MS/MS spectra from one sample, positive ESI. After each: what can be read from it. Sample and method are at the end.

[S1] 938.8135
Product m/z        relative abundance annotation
80.949             100
81.071             79                 C6H9+
95.086             77                 C7H11+
67.055             75                 C5H7+
879.741            57                 C57H99O6+ (C3H9N lost)
83.086             41                 C6H11+
69.071             41                 C5H9+
91.055             40                 C7H7+
591.534            39                 C38H71O4+
109.102            39                 C8H13+
79.055             37                 C6H7+
93.071             35                 C7H9+
617.554            35                 C40H73O4+
880.754            34
639.535            30                 C42H71O4+
105.070            29                 C8H9+
97.102             28                 C7H13+
651.536            27                 C43H71O4+
82.946             26
119.086            26                 C9H11+
131.086            24                 C10H11+
107.086            23                 C8H11+
-> [M+NH4]+ of TG 57:6, C60H104O6 (rule-based lipid annotation). Only the total of carbons and double bonds is known. It comes off at 16.5 min.

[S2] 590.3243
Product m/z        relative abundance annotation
184.074            100
104.108            85                 C5H14NO+
59.061             29
86.097             28                 C5H12N+
531.249            22                 C27H41NaO7P+ (C3H9N lost)
590.329            20                 C30H50NNaO7P+ precursor
146.982            14                 C2H5NaO4P+
125.000            13
91.931             10
518.325            6
60.081             3
294.123            3
-> Composition C30H50NNaO7P+; not identified further. Class: Glycerophospholipids. Confidence 0.97. It comes off at 3.0 min.

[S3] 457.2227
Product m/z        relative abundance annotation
161.096            100                C11H13O+
135.081            96                 C9H11O+
59.061             75
457.222            68                 C26H33O7+ precursor
253.159            65                 C18H21O+
101.024            62                 C4H5O3+
321.185            54                 C22H25O2+
211.112            45                 C15H15O+
339.196            37                 C22H27O3+
185.096            36                 C13H13O+
121.065            35                 C8H9O+
251.143            34                 C18H19O+
303.173            28                 C22H23O+
237.127            28                 C17H17O+
187.112            27                 C13H15O+
159.080            20                 C11H11O+
279.172            19
279.140            19                 C19H19O2+
88.113             19
147.081            18                 C10H11O+
173.097            17                 C12H13O+
293.190            14                 C21H25O+
-> [M+H-H2O]+ of C26H34O8: Methylprednisolone hemisuccinate, CC1CC2C(C(O)CC3(C)C2CCC3(O)C(=O)COC(=O)CCC(=O)O)C2(C)C=CC(=O)C=C12, or an isomer much like it. Class: Steroids and steroid derivatives. Confidence 0.91. It comes off at 1.8 min.
Ranked candidates: 0.47 Methylprednisolone hemisuccinate, CC1CC2C(C(O)CC3(C)C2CCC3(O)C(=O)COC(=O)CCC(=O)O)C2(C)C=CC(=O)C=C12 as [M+H-H2O]+; 0.14 CC1CC2C(C(OC(=O)CCC(=O)O)CC3(C)C2CCC3(O)C(=O)CO)C2(C)C=CC(=O)C=C12 as [M+H-H2O]+; 0.12 CC1CC2C(=CCC3(C)C2CCC3(O)C(=O)COC(=O)CCC(=O)O)C2(C)C=CC(=O)C=C12 as [M+H]+; 0.10 CC1CC2C(C(O)CC3(C)C2CCC3(OC(=O)CCC(=O)O)C(=O)CO)C2(C)C=CC(=O)C=C12 as [M+H-H2O]+; 0.17 other

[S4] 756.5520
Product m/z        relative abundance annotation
184.074            100                C5H15NO4P+
86.097             19                 C5H12N+
125.000            10                 C2H6O4P+
60.082             4
-> Lipid PC 34:3 (C42H78NO8P, [M+H]+); chains and positions are not fixed. Confidence 0.98. It comes off at 13.3 min.

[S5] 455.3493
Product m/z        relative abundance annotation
59.061             100                C2H7N2+
413.266            13
91.931             13
414.270            7
71.086             3
-> Composition C25H47N2O5+; not identified further. Another ion of the same compound would help confirm this. Confidence 0.93. It comes off at 3.5 min.

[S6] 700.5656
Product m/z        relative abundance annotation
264.269            100                C18H34N+
184.074            38                 C5H15NO4P+
520.510            17                 C34H66NO2+
682.562            13
265.273            10
252.269            10                 C17H34N+
282.279            8                  C18H36NO+
82.066             7                  C5H8N+
502.499            5                  C34H64NO+
86.097             5                  C5H12N+
683.567            5
125.000            4
67.055             3
-> Level 4: C40H78NO6P | [M+H]+. It comes off at 12.5 min.

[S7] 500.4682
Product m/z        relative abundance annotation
71.086             100                C5H11+
59.061             87
57.071             75                 C4H9+
85.102             73                 C6H13+
129.055            56                 C6H9O3+
297.244            44
111.045            41                 C6H7O2+
147.066            38                 C6H11O4+
101.060            36                 C5H9O2+
88.113             27
483.443            27                 C30H59O4+ (NH3 lost)
99.117             23                 C7H15+
496.094            9
91.932             8
82.946             7
462.905            7
204.262            7
315.253            7                  C18H35O4+
141.109            6
68.945             5
-> Composition C30H62NO4+; not identified further. Class: Fatty Acyls. Confidence 0.94. It comes off at 18.2 min.

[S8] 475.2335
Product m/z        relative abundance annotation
161.096            100                C11H13O+
135.081            70                 C9H11O+
101.024            66                 C4H5O3+
253.159            62                 C18H21O+
321.185            60                 C22H25O2+
185.096            52                 C13H13O+
457.222            50                 C26H33O7+ (H2O lost)
339.196            47                 C22H27O3+
211.112            41                 C15H15O+
251.143            34                 C18H19O+
303.175            33
59.061             26
187.112            26                 C13H15O+
279.175            26                 C20H23O+
237.127            25                 C17H17O+
121.065            24                 C8H9O+
159.080            17                 C11H11O+
293.190            16                 C21H25O+
213.128            15                 C15H17O+
147.081            14                 C10H11O+
279.139            14                 C19H19O2+
173.096            12                 C12H13O+
-> C26H34O8, seen as [M+H]+. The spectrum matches Methylprednisolone hemisuccinate, CC1CC2C(C(O)CC3(C)C2CCC3(O)C(=O)COC(=O)CCC(=O)O)C2(C)C=CC(=O)C=C12 (MSI level 2). Could also be CC1=C2CC(=O)C=CC2(C)C2C(O)CC3(C)C(CCC3(O)C(=O)COC(=O)CCC(=O)O)C2C1. (Lipids and lipid-like molecules / Steroids and steroid derivatives). It comes off at 1.8 min.

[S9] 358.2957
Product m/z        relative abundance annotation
85.029             100                C4H5O2+
358.295            52                 C20H40NO4+ precursor
91.932             17
59.061             7
60.082             5                  C3H10N+
340.288            4                  C20H38NO3+ (H2O lost)
331.076            4
103.076            4
296.110            3
266.118            3
104.079            3
-> Composition C20H40NO4+; not identified further. Class: Fatty Acyls. Confidence 0.96. It comes off at 2.6 min.

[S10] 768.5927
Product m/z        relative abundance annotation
184.074            100                C5H15NO4P+
86.097             21                 C5H12N+
768.587            11                 C44H83NO7P+ precursor
125.000            10                 C2H6O4P+
185.077            4
60.082             4
279.233            3
81.071             3
-> Composition C44H83NO7P+; not identified further. Class: Glycerophospholipids. Confidence 0.96. It comes off at 13.9 min.

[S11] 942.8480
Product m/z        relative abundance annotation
645.584            100                C42H77O4+
88.113             79
95.086             76                 C7H11+
81.071             65                 C6H9+
599.506            61                 C39H67O4+
67.055             58                 C5H7+
646.585            32
109.102            31                 C8H13+
69.071             29                 C5H9+
71.086             27                 C5H11+
83.086             27                 C6H11+
643.567            13                 C42H75O4+
600.510            12
121.101            11                 C9H13+
107.086            11                 C8H11+
123.118            11                 C9H15+
79.055             10                 C6H7+
119.085            10                 C9H11+
85.102             10                 C6H13+
97.102             9                  C7H13+
91.930             8
93.071             8                  C7H9+
-> Composition C60H112NO6+; not identified further. Class: Glycerolipids. Confidence 0.93. It comes off at 17.0 min.

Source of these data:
Sample origin: Homo sapiens
Acquired on: Q-Exactive
Preparation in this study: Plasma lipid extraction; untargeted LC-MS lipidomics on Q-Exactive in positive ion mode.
Material: plasma
Clinical group: early-stage lung cancer
Method: positive mode LC-MS, Q-Exactive
Dataset: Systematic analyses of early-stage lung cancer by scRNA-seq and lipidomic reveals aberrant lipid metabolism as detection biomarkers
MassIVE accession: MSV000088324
